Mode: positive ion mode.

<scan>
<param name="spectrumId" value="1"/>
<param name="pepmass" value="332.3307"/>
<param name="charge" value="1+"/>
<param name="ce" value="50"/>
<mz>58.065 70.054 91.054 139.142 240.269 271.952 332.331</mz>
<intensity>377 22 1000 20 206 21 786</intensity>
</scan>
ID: The ion is C23H42N+. Class: Benzene and substituted derivatives. (p = 1.00). Retention 1041 s.
Fragment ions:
  332.331 = C23H42N+ precursor
  240.269 = C16H34N+
  91.054 = C7H7+
  58.065 = C3H8N+

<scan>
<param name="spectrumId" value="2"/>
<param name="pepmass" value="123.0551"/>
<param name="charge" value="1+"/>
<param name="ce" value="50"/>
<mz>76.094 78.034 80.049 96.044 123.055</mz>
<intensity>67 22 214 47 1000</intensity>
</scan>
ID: Ion C6H7N2O+, likely [M+H]+ of C6H6N2O; structure open. (p = 0.93). Retention 1045 s.
Ranked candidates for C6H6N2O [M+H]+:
  Nicotinamide, NC(=O)c1cccnc1: 0.49
  Isonicotinamide, NC(=O)c1ccncc1: 0.16
  other: 0.35
Fragment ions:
  123.055 = C6H7N2O+ precursor
  96.044 = C5H6NO+
  80.049 = C5H6N+
  78.034 = C5H4N+

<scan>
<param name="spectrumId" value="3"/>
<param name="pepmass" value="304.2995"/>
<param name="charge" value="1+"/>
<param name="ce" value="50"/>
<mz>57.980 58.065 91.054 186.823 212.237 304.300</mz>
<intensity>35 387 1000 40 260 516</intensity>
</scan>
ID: The ion is C21H38N+. Class: Benzene and substituted derivatives. (p = 1.00). Retention 1040 s.
Fragment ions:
  304.300 = C21H38N+ precursor
  212.237 = C14H30N+
  91.054 = C7H7+
  58.065 = C3H8N+

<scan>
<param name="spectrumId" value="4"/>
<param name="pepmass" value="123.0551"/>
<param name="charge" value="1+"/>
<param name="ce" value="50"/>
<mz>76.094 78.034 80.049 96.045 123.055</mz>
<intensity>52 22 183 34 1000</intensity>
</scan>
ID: Ion C6H7N2O+, likely [M+H]+ of C6H6N2O; structure open. (p = 0.90). Retention 1040 s.
Ranked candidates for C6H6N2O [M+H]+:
  Nicotinamide, NC(=O)c1cccnc1: 0.48
  Isonicotinamide, NC(=O)c1ccncc1: 0.16
  other: 0.36
Fragment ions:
  123.055 = C6H7N2O+ precursor
  96.045 = C5H6NO+
  80.049 = C5H6N+
  78.034 = C5H4N+

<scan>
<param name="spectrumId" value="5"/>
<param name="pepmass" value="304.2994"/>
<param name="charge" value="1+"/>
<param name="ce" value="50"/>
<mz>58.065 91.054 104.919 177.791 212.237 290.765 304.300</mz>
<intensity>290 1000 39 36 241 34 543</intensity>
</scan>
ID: The ion is C21H38N+. (p = 1.00). Retention 1036 s.
Fragment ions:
  304.300 = C21H38N+ precursor
  212.237 = C14H30N+
  91.054 = C7H7+
  58.065 = C3H8N+

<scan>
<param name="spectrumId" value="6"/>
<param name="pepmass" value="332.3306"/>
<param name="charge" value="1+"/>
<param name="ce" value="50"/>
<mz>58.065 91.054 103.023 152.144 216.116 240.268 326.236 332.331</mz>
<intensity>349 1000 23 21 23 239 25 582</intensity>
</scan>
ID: The ion is C23H42N+. Class: Benzene and substituted derivatives. (p = 1.00). Retention 1032 s.
Fragment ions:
  332.331 = C23H42N+ precursor
  240.268 = C16H34N+
  91.054 = C7H7+
  58.065 = C3H8N+

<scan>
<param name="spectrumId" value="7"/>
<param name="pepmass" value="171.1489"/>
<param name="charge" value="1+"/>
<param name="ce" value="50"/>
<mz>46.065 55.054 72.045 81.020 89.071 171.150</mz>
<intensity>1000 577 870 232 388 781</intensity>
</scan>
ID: Ion C9H19N2O+, likely [M+H]+ of C9H18N2O; structure open. Class: Organic carbonic acids and derivatives. (p = 0.99). Retention 1039 s.
Ranked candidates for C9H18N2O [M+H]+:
  3-Cyclohexyl-1,1-dimethylurea, CN(C)C(=O)NC1CCCCC1: 0.31
  other: 0.69
Fragment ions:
  171.150 = C9H19N2O+ precursor
  89.071 = C3H9N2O+
  72.045 = C3H6NO+
  55.054 = C4H7+
  46.065 = C2H8N+

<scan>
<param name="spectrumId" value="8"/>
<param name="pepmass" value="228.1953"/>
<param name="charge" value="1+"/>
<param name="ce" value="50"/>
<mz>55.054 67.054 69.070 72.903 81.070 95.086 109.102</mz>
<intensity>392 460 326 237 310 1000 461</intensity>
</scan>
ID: The ion is C13H26NO2+. (p = 1.00). Retention 1032 s.
Fragment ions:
  109.102 = C8H13+
  95.086 = C7H11+
  81.070 = C6H9+
  69.070 = C5H9+
  67.054 = C5H7+
  55.054 = C4H7+

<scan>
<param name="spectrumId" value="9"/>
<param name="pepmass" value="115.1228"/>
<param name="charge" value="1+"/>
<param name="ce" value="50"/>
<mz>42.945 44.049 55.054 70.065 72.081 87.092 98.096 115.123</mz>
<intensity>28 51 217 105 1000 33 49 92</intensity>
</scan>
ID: Ion C6H15N2+, likely [M+H]+ of C6H14N2; structure open. (p = 0.74). Retention 1046 s.
Ranked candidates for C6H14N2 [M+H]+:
  2,4,5-trimethylimidazolidine, CC1NC(C)C(C)N1: 0.05
  2-methyl-1,3-diazepane, CC1NCCCCN1: 0.04
  N'-ethenylbutane-1,4-diamine, C=CNCCCCN: 0.04
  2-(aziridin-1-yl)-2-methylpropan-1-amine, CC(C)(CN)N1CC1: 0.03
  other: 0.84
Fragment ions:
  115.123 = C6H15N2+ precursor
  98.096 = C6H12N+
  72.081 = C4H10N+
  70.065 = C4H8N+
  55.054 = C4H7+
  44.049 = C2H6N+

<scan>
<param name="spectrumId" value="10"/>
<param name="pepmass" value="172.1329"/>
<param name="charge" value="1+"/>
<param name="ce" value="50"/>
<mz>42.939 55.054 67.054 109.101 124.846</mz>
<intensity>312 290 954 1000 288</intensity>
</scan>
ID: The ion is C9H18NO2+. (p = 1.00). Retention 1030 s.
Fragment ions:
  109.101 = C8H13+
  67.054 = C5H7+
  55.054 = C4H7+

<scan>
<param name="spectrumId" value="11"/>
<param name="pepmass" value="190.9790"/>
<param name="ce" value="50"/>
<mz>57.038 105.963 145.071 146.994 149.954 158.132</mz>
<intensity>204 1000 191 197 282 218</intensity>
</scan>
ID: No annotation. Retention 1038 s.

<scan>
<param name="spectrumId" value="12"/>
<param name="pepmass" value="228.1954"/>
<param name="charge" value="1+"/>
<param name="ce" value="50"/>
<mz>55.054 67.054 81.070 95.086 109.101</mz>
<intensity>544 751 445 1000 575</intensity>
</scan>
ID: The ion is C13H26NO2+. (p = 0.99). Retention 1043 s.
Fragment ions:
  109.101 = C8H13+
  95.086 = C7H11+
  81.070 = C6H9+
  67.054 = C5H7+
  55.054 = C4H7+

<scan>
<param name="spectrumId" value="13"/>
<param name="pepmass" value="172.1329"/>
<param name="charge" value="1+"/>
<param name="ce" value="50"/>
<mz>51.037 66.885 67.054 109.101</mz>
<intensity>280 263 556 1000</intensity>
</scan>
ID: The ion is C9H18NO2+. (p = 0.99). Retention 1042 s.
Fragment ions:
  109.101 = C8H13+
  67.054 = C5H7+

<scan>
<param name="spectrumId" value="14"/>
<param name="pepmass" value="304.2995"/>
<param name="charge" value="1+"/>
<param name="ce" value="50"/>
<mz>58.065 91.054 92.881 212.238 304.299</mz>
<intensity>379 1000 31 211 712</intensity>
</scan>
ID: Benzododecinium, CCCCCCCCCCCC[N+](C)(C)Cc1ccccc1 or a close isomer (C21H38N, [M]+). Class: Benzene and substituted derivatives. (p = 0.97). Retention 1045 s.
Ranked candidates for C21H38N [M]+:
  Benzododecinium, CCCCCCCCCCCC[N+](C)(C)Cc1ccccc1: 0.97
  other: 0.03
Fragment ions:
  304.299 = C21H38N+ precursor
  212.238 = C14H30N+
  91.054 = C7H7+
  58.065 = C3H8N+

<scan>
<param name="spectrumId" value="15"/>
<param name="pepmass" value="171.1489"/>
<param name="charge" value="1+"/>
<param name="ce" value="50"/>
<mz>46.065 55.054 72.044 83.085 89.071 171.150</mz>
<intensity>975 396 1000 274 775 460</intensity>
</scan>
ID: Best structure, with high confidence: 3-Cyclohexyl-1,1-dimethylurea, CN(C)C(=O)NC1CCCCC1 (C9H18N2O, [M+H]+). Class: Organic carbonic acids and derivatives. (p = 0.92). Retention 1033 s.
Ranked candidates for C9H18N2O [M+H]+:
  3-Cyclohexyl-1,1-dimethylurea, CN(C)C(=O)NC1CCCCC1: 0.92
  other: 0.08
Fragment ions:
  171.150 = C9H19N2O+ precursor
  89.071 = C3H9N2O+
  83.085 = C6H11+ (piece *C1CCCCC1)
  72.044 = C3H6NO+
  55.054 = C4H7+
  46.065 = C2H8N+

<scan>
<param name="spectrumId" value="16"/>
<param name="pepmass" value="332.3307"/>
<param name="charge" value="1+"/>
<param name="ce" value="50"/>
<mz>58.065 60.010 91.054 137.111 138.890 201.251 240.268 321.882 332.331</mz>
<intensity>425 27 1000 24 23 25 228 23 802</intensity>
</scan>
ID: The ion is C23H42N+. Class: Benzene and substituted derivatives. (p = 1.00). Retention 1037 s.
Fragment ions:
  332.331 = C23H42N+ precursor
  240.268 = C16H34N+
  91.054 = C7H7+
  58.065 = C3H8N+

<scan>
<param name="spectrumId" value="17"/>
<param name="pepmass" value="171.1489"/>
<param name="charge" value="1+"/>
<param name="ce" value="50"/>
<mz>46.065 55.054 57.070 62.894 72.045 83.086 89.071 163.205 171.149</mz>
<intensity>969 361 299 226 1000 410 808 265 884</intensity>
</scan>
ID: Best structure, with high confidence: 3-Cyclohexyl-1,1-dimethylurea, CN(C)C(=O)NC1CCCCC1 (C9H18N2O, [M+H]+). Class: Organic carbonic acids and derivatives. (p = 0.91). Retention 1044 s.
Ranked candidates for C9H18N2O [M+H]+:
  3-Cyclohexyl-1,1-dimethylurea, CN(C)C(=O)NC1CCCCC1: 0.91
  other: 0.09
Fragment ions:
  171.149 = C9H19N2O+ precursor
  89.071 = C3H9N2O+
  83.086 = C6H11+ (piece *C1CCCCC1)
  72.045 = C3H6NO+
  57.070 = C4H9+
  55.054 = C4H7+
  46.065 = C2H8N+

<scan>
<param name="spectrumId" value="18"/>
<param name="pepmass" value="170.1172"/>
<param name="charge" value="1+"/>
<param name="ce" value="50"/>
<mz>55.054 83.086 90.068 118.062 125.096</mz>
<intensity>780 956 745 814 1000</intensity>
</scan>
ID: The ion is C9H16NO2+. (p = 0.99). Retention 1038 s.
Fragment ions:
  125.096 = C8H13O+
  83.086 = C6H11+
  55.054 = C4H7+

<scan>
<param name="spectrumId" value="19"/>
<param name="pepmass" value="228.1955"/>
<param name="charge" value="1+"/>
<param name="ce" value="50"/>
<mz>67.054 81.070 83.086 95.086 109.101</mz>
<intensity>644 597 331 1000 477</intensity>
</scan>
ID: The ion is C13H26NO2+. (p = 1.00). Retention 1037 s.
Fragment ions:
  109.101 = C8H13+
  95.086 = C7H11+
  83.086 = C6H11+
  81.070 = C6H9+
  67.054 = C5H7+

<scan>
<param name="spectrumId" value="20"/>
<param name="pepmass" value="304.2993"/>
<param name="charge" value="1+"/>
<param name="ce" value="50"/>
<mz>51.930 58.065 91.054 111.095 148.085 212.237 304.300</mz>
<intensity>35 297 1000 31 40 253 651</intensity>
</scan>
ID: Benzododecinium, CCCCCCCCCCCC[N+](C)(C)Cc1ccccc1 or a close isomer (C21H38N, [M]+). Class: Benzene and substituted derivatives. (p = 0.97). Retention 1031 s.
Ranked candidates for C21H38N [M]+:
  Benzododecinium, CCCCCCCCCCCC[N+](C)(C)Cc1ccccc1: 0.97
  other: 0.03
Fragment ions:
  304.300 = C21H38N+ precursor
  212.237 = C14H30N+
  91.054 = C7H7+
  58.065 = C3H8N+

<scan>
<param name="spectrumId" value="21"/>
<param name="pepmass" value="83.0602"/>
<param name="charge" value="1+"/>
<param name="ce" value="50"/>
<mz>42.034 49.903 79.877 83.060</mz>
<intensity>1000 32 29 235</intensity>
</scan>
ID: The ion is C4H7N2+. (p = 1.00). Retention 1046 s.
Fragment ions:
  83.060 = C4H7N2+ precursor
  42.034 = C2H4N+

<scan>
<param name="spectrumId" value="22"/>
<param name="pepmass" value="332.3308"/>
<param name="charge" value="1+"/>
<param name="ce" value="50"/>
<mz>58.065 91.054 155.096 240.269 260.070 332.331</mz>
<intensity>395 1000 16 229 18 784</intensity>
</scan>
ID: The ion is C23H42N+. Class: Benzene and substituted derivatives. (p = 1.00). Retention 1046 s.
Fragment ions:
  332.331 = C23H42N+ precursor
  240.269 = C16H34N+
  91.054 = C7H7+
  58.065 = C3H8N+

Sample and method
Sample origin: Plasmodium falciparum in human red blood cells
Acquired on: Thermo Orbitrap Exploris 240
Treatment: vehicle (DMSO)
Time: 12 h
Strain: PfD7-GFP
Material: red blood cells
Health: infected
Run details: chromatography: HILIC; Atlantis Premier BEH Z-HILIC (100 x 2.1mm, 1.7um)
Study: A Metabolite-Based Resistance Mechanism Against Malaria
